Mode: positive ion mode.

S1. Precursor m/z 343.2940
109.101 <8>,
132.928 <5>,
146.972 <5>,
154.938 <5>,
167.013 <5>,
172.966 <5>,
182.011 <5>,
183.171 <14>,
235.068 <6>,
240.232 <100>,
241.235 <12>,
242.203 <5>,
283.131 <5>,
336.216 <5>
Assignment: The ion is C19H39N2O3+. Retention 2.0 min.
Annotated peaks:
- 240.232 C15H30NO+
- 109.101 C8H13+

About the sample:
Mass spectrometer: maXis
Sample: method: aqueous extract, maXis; run type: blank
Project: Human dataset
Accession: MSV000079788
